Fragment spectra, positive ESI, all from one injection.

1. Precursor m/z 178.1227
58.0655	21 "C3H8N+"
73.0286	32
88.0217	4
89.0598	3
90.9476	3
91.0545	13 "C7H7+ loss of C4H9NO"
96.9378	2
119.0492	51 "C8H7O+ loss of C3H9N"
128.9510	2
129.9535	2
131.9741	9
149.9843	3
155.9747	8
157.8389	2
172.9527	4
178.1227	100 "C11H16NO+ (precursor)"
Best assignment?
The ion is C11H16NO+. Estimated probability 1.00. Observed at 6.9 min.
Ranked candidates for C11H16NO [M]+: 0.22 trimethyl(phenacyl)azanium, C[N+](C)(C)CC(=O)c1ccccc1; 0.14 (2-formylphenyl)methyl-trimethylazanium, C[N+](C)(C)Cc1ccccc1C=O; 0.10 (3-formylphenyl)methyl-trimethylazanium, C[N+](C)(C)Cc1cccc(C=O)c1; 0.03 (4-formylphenyl)methyl-trimethylazanium, C[N+](C)(C)Cc1ccc(C=O)cc1; 0.51 none of these

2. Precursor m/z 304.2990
58.0657	17 "C3H8N+"
59.0608	4
60.0447	1
90.9767	7
91.0543	45 "C7H7+"
92.0573	2
101.0711	14
151.9406	2
181.8927	1
212.2375	31 "C14H30N+ loss of C7H8"
213.2406	2
231.9714	1
233.0116	1
304.2993	100 "C21H38N+ (precursor)"
What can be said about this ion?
Benzododecinium, CCCCCCCCCCCC[N+](C)(C)Cc1ccccc1 or a close isomer (C21H38N, [M]+). Class: Benzene and substituted derivatives. Estimated probability 0.96. Observed at 5.9 min.
Ranked candidates for C21H38N [M]+: 0.48 Benzododecinium, CCCCCCCCCCCC[N+](C)(C)Cc1ccccc1; 0.52 none of these

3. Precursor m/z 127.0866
58.0656	8 "C3H8N+ loss of C3H3NO"
59.0608	65 "C2H7N2+ loss of C4H4O"
68.0499	19 "C4H6N+ loss of C2H5NO"
69.0338	25 "C4H5O+ loss of C2H6N2"
70.0654	3 "C4H8N+ loss of C2H3NO"
81.0336	9 "C5H5O+ loss of CH6N2"
82.0653	12 "C5H8N+ loss of CH3NO"
84.0446	10 "C4H6NO+ loss of C2H5N"
84.0810	7 "C5H10N+ loss of HNCO"
85.0397	49 "C3H5N2O+ loss of C3H6"
85.0762	45 "C4H9N2+ loss of C2H2O"
86.0602	12 "C4H8NO+ loss of C2H3N"
86.0964	9
99.0915	19 "C5H11N2+ loss of CO"
109.0283	17
109.0759	4 "C6H9N2+ loss of H2O"
110.0602	12 "C6H8NO+ loss of NH3"
127.0867	100 "C6H11N2O+ (precursor)"
Which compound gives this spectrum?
C6H11N2O+; most likely C6H10N2O as [M+H]+. No structure assigned. Estimated probability 0.91. Observed at 5.4 min.
Ranked candidates for C6H10N2O [M+H]+: 0.32 2,4-dimethyl-4,5-dihydro-1H-pyrimidin-6-one, CC1=NC(C)CC(=O)N1; 0.12 2,5-dimethyl-4,5-dihydro-1H-pyrimidin-6-one, CC1=NCC(C)C(=O)N1; 0.05 2-methyl-1,4,5,6-tetrahydro-1,3-diazepin-7-one, CC1=NCCCC(=O)N1; 0.51 none of these

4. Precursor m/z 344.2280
80.9478	7
89.0599	100 "C4H9O2+"
95.1115	5
105.0410	5
115.9622	6
133.0860	94 "C6H13O3+"
135.0617	5
146.9398	6
163.0751	7 "C10H11O2+"
177.1121	11 "C8H17O4+"
327.2011	36 "C14H31O8+ loss of NH3"
Identity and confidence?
heptaethylene glycol, OCCOCCOCCOCCOCCOCCOCCO; C14H30O8, [M+NH4]+. No standard was run. Class: Organooxygen compounds. Estimated probability 0.94. Observed at 5.7 min.
Ranked candidates for C14H30O8 [M+NH4]+: 0.94 heptaethylene glycol, OCCOCCOCCOCCOCCOCCOCCO; 0.06 none of these

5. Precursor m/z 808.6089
55.0184	33 "C3H3O+"
58.0656	77 "C3H8N+"
60.0812	18
67.0546	27 "C5H7+"
79.0544	25 "C6H7+"
81.0701	20 "C6H9+"
91.0543	34 "C7H7+"
93.0699	23 "C7H9+"
95.0856	18 "C7H11+"
100.1121	94 "C6H14N+"
105.0699	20 "C8H9+"
119.0856	19 "C9H11+"
144.1020	53 "C7H14NO2+"
162.1124	18 "C7H16NO3+"
236.1495	16 "C10H22NO5+"
504.3687	17 "C30H50NO5+"
522.3790	50 "C30H52NO6+"
808.6093	100 "C50H82NO7+ (precursor)"
Which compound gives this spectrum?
Level 3: DGTS 40:8 | C50H81NO7 | [M+H]+. Sum composition; the individual chains are not resolved. Observed at 5.8 min.

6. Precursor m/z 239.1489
73.0289	15 "C3H5O2+"
78.0470	4
80.9481	4
89.0598	100 "C4H9O2+"
90.9768	4
91.8929	3
133.0861	29 "C6H13O3+"
177.1126	4 "C8H17O4+ loss of C2H6O2"
239.1492	4 "C10H23O6+ (precursor)"
What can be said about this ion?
pentaethylene glycol, OCCOCCOCCOCCOCCO or a close isomer (C10H22O6, [M+H]+). Class: Organooxygen compounds. Estimated probability 0.90. Observed at 6.1 min.
Ranked candidates for C10H22O6 [M+H]+: 0.45 pentaethylene glycol, OCCOCCOCCOCCOCCO; 0.55 none of these

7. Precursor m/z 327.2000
73.0289	9 "C3H5O2+"
87.0444	5 "C4H7O2+"
89.0597	100 "C4H9O2+"
133.0860	54 "C6H13O3+"
171.1551	5
177.1130	7 "C8H17O4+"
283.1747	19 "C12H27O7+ loss of C2H4O"
What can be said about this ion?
heptaethylene glycol, OCCOCCOCCOCCOCCOCCOCCO; C14H30O8, [M+H]+. No standard was run. Class: Organooxygen compounds. Estimated probability 0.99. Observed at 6.7 min.
Ranked candidates for C14H30O8 [M+H]+: 0.99 heptaethylene glycol, OCCOCCOCCOCCOCCOCCOCCO; 0.01 none of these

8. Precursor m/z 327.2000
73.0288	11 "C3H5O2+"
84.9600	6
87.0444	5 "C4H7O2+"
89.0599	100 "C4H9O2+"
117.0547	5 "C5H9O3+"
133.0860	53 "C6H13O3+"
222.8985	10
240.9097	27
283.1762	9 "C12H27O7+ loss of C2H4O"
Identity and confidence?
heptaethylene glycol, OCCOCCOCCOCCOCCOCCOCCO; C14H30O8, [M+H]+. No standard was run. Class: Organooxygen compounds. Estimated probability 0.96. Observed at 6.6 min.
Ranked candidates for C14H30O8 [M+H]+: 0.96 heptaethylene glycol, OCCOCCOCCOCCOCCOCCOCCO; 0.04 none of these

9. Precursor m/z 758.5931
55.0183	19 "C3H3O+"
58.0656	39 "C3H8N+"
60.0813	10
67.0546	12 "C5H7+"
69.0701	11 "C5H9+"
79.0544	9 "C6H7+"
81.0699	10 "C6H9+"
91.0543	8 "C7H7+"
93.0700	7 "C7H9+"
95.0856	6 "C7H11+"
97.0649	6 "C6H9O+"
100.1121	51 "C6H14N+"
144.1020	29 "C7H14NO2+"
162.1127	11 "C7H16NO3+"
236.1496	12 "C10H22NO5+"
472.3622	19 "C26H50NO6+"
522.3806	14 "C30H52NO6+"
758.5938	100 "C46H80NO7+ (precursor)"
Annotation?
Lipid: DGTS 36:5 (C46H79NO7, [M+H]+). Observed at 5.7 min.

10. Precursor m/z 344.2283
89.0598	100 "C4H9O2+"
109.0907	5
109.1015	5 "C8H13+"
131.1751	6
133.0860	53 "C6H13O3+"
232.9288	22
250.9389	10
327.2019	10 "C14H31O8+ loss of NH3"
Identity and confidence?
heptaethylene glycol, OCCOCCOCCOCCOCCOCCOCCO; C14H30O8, [M+NH4]+. No standard was run. Class: Organooxygen compounds. Estimated probability 0.92. Observed at 6.9 min.
Ranked candidates for C14H30O8 [M+NH4]+: 0.92 heptaethylene glycol, OCCOCCOCCOCCOCCOCCOCCO; 0.08 none of these

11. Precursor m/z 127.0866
57.9353	5
58.0656	5 "C3H8N+ loss of C3H3NO"
59.0609	82 "C2H7N2+ loss of C4H4O"
60.0449	5 "C2H6NO+ loss of C4H5N"
68.0498	25 "C4H6N+ loss of C2H5NO"
69.0338	25 "C4H5O+ loss of C2H6N2"
81.0337	12 "C5H5O+ loss of CH6N2"
82.0655	19 "C5H8N+ loss of CH3NO"
84.0446	5 "C4H6NO+ loss of C2H5N"
84.9599	5
85.0397	37 "C3H5N2O+ loss of C3H6"
85.0761	55 "C4H9N2+ loss of C2H2O"
86.0603	12 "C4H8NO+ loss of C2H3N"
86.0967	5
99.0920	22 "C5H11N2+ loss of CO"
109.0287	35
110.0604	11 "C6H8NO+ loss of NH3"
127.0867	100 "C6H11N2O+ (precursor)"
Which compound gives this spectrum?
The ion is C6H11N2O+. Estimated probability 1.00. Observed at 5.9 min.

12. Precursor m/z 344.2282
61.9555	5
80.9481	34
82.9451	21
89.0598	100 "C4H9O2+"
90.9767	12
130.8353	5
133.0860	60 "C6H13O3+"
136.0088	5
162.8085	6
163.0754	6 "C10H11O2+"
177.1132	13 "C8H17O4+"
327.2023	26 "C14H31O8+ loss of NH3"
Identity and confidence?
heptaethylene glycol, OCCOCCOCCOCCOCCOCCOCCO or a close isomer (C14H30O8, [M+NH4]+). Class: Organooxygen compounds. Estimated probability 0.97. Observed at 5.4 min.
Ranked candidates for C14H30O8 [M+NH4]+: 0.49 heptaethylene glycol, OCCOCCOCCOCCOCCOCCOCCO; 0.51 none of these

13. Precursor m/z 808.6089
55.0183	31 "C3H3O+"
58.0656	84 "C3H8N+"
60.0812	15
67.0545	24 "C5H7+"
79.0544	23 "C6H7+"
81.0701	16 "C6H9+"
91.0542	37 "C7H7+"
93.0699	26 "C7H9+"
95.0856	19 "C7H11+"
100.1121	92 "C6H14N+"
105.0697	20 "C8H9+"
119.0854	21 "C9H11+"
133.1016	12 "C10H13+"
144.1020	56 "C7H14NO2+"
162.1125	27 "C7H16NO3+"
504.3687	21 "C30H50NO5+"
522.3792	51 "C30H52NO6+"
808.6099	100 "C50H82NO7+ (precursor)"
Which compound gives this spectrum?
Level 3: DGTS 40:8 | C50H81NO7 | [M+H]+. Observed at 5.9 min.

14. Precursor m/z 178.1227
58.0656	22 "C3H8N+"
73.0288	14
88.0214	10
91.0545	15 "C7H7+ loss of C4H9NO"
96.8962	4
102.9480	3
119.0492	48 "C8H7O+ loss of C3H9N"
128.9509	3
136.0866	9
137.9233	8
137.9641	2
141.9586	2
142.0293	2
144.1674	2
155.9335	23
155.9743	14
161.1074	3
178.1220	100 "C11H16NO+ (precursor)"
Best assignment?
C11H16NO+; most likely C11H15NO as [M+H]+. No structure assigned. Estimated probability 0.96. Observed at 5.9 min.
Ranked candidates for C11H16NO [M]+: 0.06 (3-formylphenyl)methyl-trimethylazanium, C[N+](C)(C)Cc1cccc(C=O)c1; 0.04 trimethyl(phenacyl)azanium, C[N+](C)(C)CC(=O)c1ccccc1; 0.90 none of these

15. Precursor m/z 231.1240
82.0651	5 "C5H8N+"
83.0605	7 "C4H7N2+"
107.0603	7 "C6H7N2+"
122.9993	1
125.0713	1 "C6H9N2O+"
148.0868	20 "C8H10N3+ loss of C4H5NO"
149.0712	15 "C8H9N2O+ loss of C4H6N2"
150.0657	11 "C7H8N3O+ loss of C5H7N"
172.0868	2 "C10H10N3+ loss of C2H5NO"
189.1138	17 "C10H13N4+ loss of C2H2O"
190.0976	15 "C10H12N3O+ loss of C2H3N"
190.1132	2
231.1237	100 "C12H15N4O+ (precursor)"
Best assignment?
The ion is C12H15N4O+. Estimated probability 1.00. Observed at 5.5 min.

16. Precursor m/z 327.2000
73.0285	13 "C3H5O2+"
80.9482	10
89.0049	6
89.0597	100 "C4H9O2+"
133.0863	51 "C6H13O3+"
177.1126	7 "C8H17O4+"
222.9000	8
240.9098	29
264.8095	7
283.1747	12 "C12H27O7+ loss of C2H4O"
Annotation?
heptaethylene glycol, OCCOCCOCCOCCOCCOCCOCCO; C14H30O8, [M+H]+. No standard was run. Class: Organooxygen compounds. Estimated probability 0.96. Observed at 6.2 min.
Ranked candidates for C14H30O8 [M+H]+: 0.96 heptaethylene glycol, OCCOCCOCCOCCOCCOCCOCCO; 0.04 none of these

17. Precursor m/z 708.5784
58.0657	9 "C3H8N+"
60.9462	5
82.9451	8
100.1124	34 "C6H14N+"
144.1027	10 "C7H14NO2+"
236.1503	8 "C10H22NO5+"
259.8290	7
472.3647	16 "C26H50NO6+"
708.5793	100 "C42H78NO7+ (precursor)"
Annotation?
[M+H]+ of DGTS 32:2, C42H77NO7 (rule-based lipid annotation). Only the total of carbons and double bonds is known. Observed at 5.9 min.

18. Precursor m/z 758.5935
55.0183	16 "C3H3O+"
58.0656	41 "C3H8N+"
60.0813	7
67.0546	10 "C5H7+"
69.0703	13 "C5H9+"
79.0544	7 "C6H7+"
81.0702	12 "C6H9+"
91.0542	11 "C7H7+"
93.0701	11 "C7H9+"
95.0855	12 "C7H11+"
97.0648	10 "C6H9O+"
100.1121	49 "C6H14N+"
144.1020	31 "C7H14NO2+"
162.1128	11 "C7H16NO3+"
236.1491	8 "C10H22NO5+"
472.3654	17 "C26H50NO6+"
522.3796	13 "C30H52NO6+"
758.5939	100 "C46H80NO7+ (precursor)"
Annotation?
Fragments are those of a DGTS or DGTA betaine lipid. Mass fits DGTS 36:5, C46H79NO7, as [M+H]+. Observed at 5.9 min.

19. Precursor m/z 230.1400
51.9774	2
107.0608	2 "C6H7N2+"
109.1202	2
121.9728	3
124.0869	2 "C6H10N3+"
148.0867	16 "C8H10N3+ loss of C4H6N2"
165.9637	4
189.1140	12 "C10H13N4+ loss of C2H3N"
213.1135	3 "C12H13N4+ loss of NH3"
230.1405	100 "C12H16N5+ (precursor)"
Annotation?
The ion is C12H16N5+. Estimated probability 0.94. Observed at 6.1 min.

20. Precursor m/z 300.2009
50.9596	5
59.0543	6
80.9483	11
82.9454	7
89.0597	100 "C4H9O2+"
95.0860	9 "C7H11+"
104.8666	6
133.0859	54 "C6H13O3+"
167.1167	7
177.1132	17
283.1761	36 "C12H27O7+ loss of NH3"
Which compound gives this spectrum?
Hexaethylene glycol, OCCOCCOCCOCCOCCOCCO; C12H26O7, [M+NH4]+. No standard was run. Class: Organooxygen compounds. Estimated probability 0.92. Observed at 5.4 min.
Ranked candidates for C12H26O7 [M+NH4]+: 0.92 Hexaethylene glycol, OCCOCCOCCOCCOCCOCCO; 0.08 none of these

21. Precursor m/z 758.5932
58.0657	33 "C3H8N+"
60.0814	7
67.0549	8 "C5H7+"
69.0703	8 "C5H9+"
79.0546	9 "C6H7+"
81.0702	7 "C6H9+"
83.0857	8 "C6H11+"
91.0539	7 "C7H7+"
100.0774	8
100.1061	7
100.1118	50 "C6H14N+"
109.9598	7
136.0768	6
144.1020	34 "C7H14NO2+"
236.1504	8 "C10H22NO5+"
284.7342	7
643.6685	9
758.5977	100 "C46H80NO7+ (precursor)"
What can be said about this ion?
Level 3: DGTS 36:5 | C46H79NO7 | [M+H]+. Sum composition; the individual chains are not resolved. Observed at 6.0 min.

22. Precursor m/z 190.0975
66.0341	8 "C4H4N+"
73.0287	14
84.0446	17 "C4H6NO+"
107.0604	35 "C6H7N2+ loss of C4H5NO"
108.0554	1
118.0863	6
121.9655	3
125.0710	32 "C6H9N2O+ loss of C4H3N"
130.0244	2
148.0868	13 "C8H10N3+ loss of C2H2O"
149.0225	1
149.0703	6 "C8H9N2O+ loss of C2H3N"
149.0818	4
150.0543	4
150.0655	3 "C7H8N3O+ loss of C3H4"
172.0863	2 "C10H10N3+ loss of H2O"
173.0820	3
190.0966	100 "C10H12N3O+ (precursor)"
What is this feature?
The ion is C10H12N3O+. Estimated probability 1.00. Observed at 5.6 min.

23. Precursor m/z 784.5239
57.0703	34 "C4H9+"
67.0546	10 "C5H7+"
69.0702	10 "C5H9+"
71.0858	31 "C5H11+"
81.0701	22 "C6H9+"
83.0856	13 "C6H11+"
85.1013	19 "C6H13+"
95.0856	31 "C7H11+"
97.1012	6 "C7H13+"
109.1013	21 "C8H13+"
123.1169	6 "C9H15+"
211.2060	14 "C14H27O+"
285.2421	100 "C17H33O3+"
313.2729	92 "C19H37O3+"
314.2777	10
523.4712	49 "C33H63O4+"
524.4741	6
539.2877	11 "C25H47O10S+"
Annotation?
Level 3: SQDG 14:0_16:0 | C39H74O12S | [M+NH4]+. Branching and the place of the chain on the backbone are not determined. Observed at 5.7 min.

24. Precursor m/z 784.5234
57.0704	38 "C4H9+"
58.0658	7 "C3H8N+"
67.0544	10 "C5H7+"
71.0859	27 "C5H11+"
81.0702	34 "C6H9+"
83.0856	7 "C6H11+"
85.1012	11 "C6H13+"
95.0855	31 "C7H11+"
100.1120	9 "C6H14N+"
109.1013	12 "C8H13+"
123.1171	12 "C9H15+"
191.0011	8 "C6H7O5S+"
259.8650	6
285.2421	100 "C17H33O3+"
294.3262	7
313.2733	95 "C19H37O3+"
431.8340	7
523.4728	50 "C33H63O4+"
Which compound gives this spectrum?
Lipid: SQDG 14:0_16:0 (C39H74O12S, [M+NH4]+). Observed at 5.8 min.

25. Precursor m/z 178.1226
57.9258	2
58.0657	24 "C3H8N+"
73.0286	24
73.9883	2
88.0217	12
91.0543	10 "C7H7+ loss of C4H9NO"
98.1188	3
102.9481	3
119.0492	49 "C8H7O+ loss of C3H9N"
128.9510	3
137.9648	2
146.9614	4
155.9342	4
155.9752	18
172.9517	3
178.1223	100 "C11H16NO+ (precursor)"
Which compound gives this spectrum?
The ion is C11H16NO+. Estimated probability 1.00. Observed at 6.1 min.
Ranked candidates for C11H16NO [M]+: 0.23 trimethyl(phenacyl)azanium, C[N+](C)(C)CC(=O)c1ccccc1; 0.14 (2-formylphenyl)methyl-trimethylazanium, C[N+](C)(C)Cc1ccccc1C=O; 0.10 (3-formylphenyl)methyl-trimethylazanium, C[N+](C)(C)Cc1cccc(C=O)c1; 0.03 (4-formylphenyl)methyl-trimethylazanium, C[N+](C)(C)Cc1ccc(C=O)cc1; 0.50 none of these

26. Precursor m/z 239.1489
52.9043	3
73.0287	28 "C3H5O2+"
76.0474	3
80.0987	4
87.0440	6 "C4H7O2+"
89.0598	100 "C4H9O2+"
96.0818	3
100.0548	3
133.0861	44 "C6H13O3+"
177.1124	4 "C8H17O4+ loss of C2H6O2"
178.8072	3
195.1223	16 "C8H19O5+ loss of C2H4O"
239.1511	5 "C10H23O6+ (precursor)"
Annotation?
The ion is C10H23O6+. Class: Organooxygen compounds. May be an in-source fragment. Estimated probability 1.00. Observed at 5.7 min.

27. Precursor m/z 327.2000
73.0288	14 "C3H5O2+"
84.9599	7
89.0599	100 "C4H9O2+"
133.0862	60 "C6H13O3+"
177.1126	11 "C8H17O4+"
222.8993	47
240.9095	77
245.9152	8
258.9195	10
276.7625	7
283.1737	11 "C12H27O7+ loss of C2H4O"
Identity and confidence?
heptaethylene glycol, OCCOCCOCCOCCOCCOCCOCCO; C14H30O8, [M+H]+. No standard was run. Class: Organooxygen compounds. Estimated probability 0.92. Observed at 6.4 min.
Ranked candidates for C14H30O8 [M+H]+: 0.92 heptaethylene glycol, OCCOCCOCCOCCOCCOCCOCCO; 0.08 none of these

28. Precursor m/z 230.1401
75.9580	1
82.0655	1 "C5H8N+"
107.0602	1 "C6H7N2+"
121.9729	5
124.0872	4 "C6H10N3+"
148.0869	15 "C8H10N3+ loss of C4H6N2"
149.0708	3
149.0825	1 "C7H9N4+ loss of C5H7N"
165.9630	4
172.1783	1
189.1138	12 "C10H13N4+ loss of C2H3N"
190.0979	1
213.1139	4 "C12H13N4+ loss of NH3"
230.1405	100 "C12H16N5+ (precursor)"
Which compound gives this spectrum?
The ion is C12H16N5+. Estimated probability 0.94. Observed at 6.0 min.

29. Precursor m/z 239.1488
73.0287	15 "C3H5O2+"
80.9480	24
88.8778	4
89.0597	100 "C4H9O2+"
91.0542	5 "C7H7+"
133.0857	41 "C6H13O3+"
166.2150	4
195.1231	9 "C8H19O5+ loss of C2H4O"
197.9975	5
What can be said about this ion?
The ion is C10H23O6+. Class: Organooxygen compounds. May be an in-source fragment. Estimated probability 0.99. Observed at 5.5 min.

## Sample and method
MS platform: Q Exactive
Study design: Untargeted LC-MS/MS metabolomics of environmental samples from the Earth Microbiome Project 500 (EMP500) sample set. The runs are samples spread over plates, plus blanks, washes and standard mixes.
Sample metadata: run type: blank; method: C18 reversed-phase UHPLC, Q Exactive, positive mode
Data set: EMP 500 Metabolomics
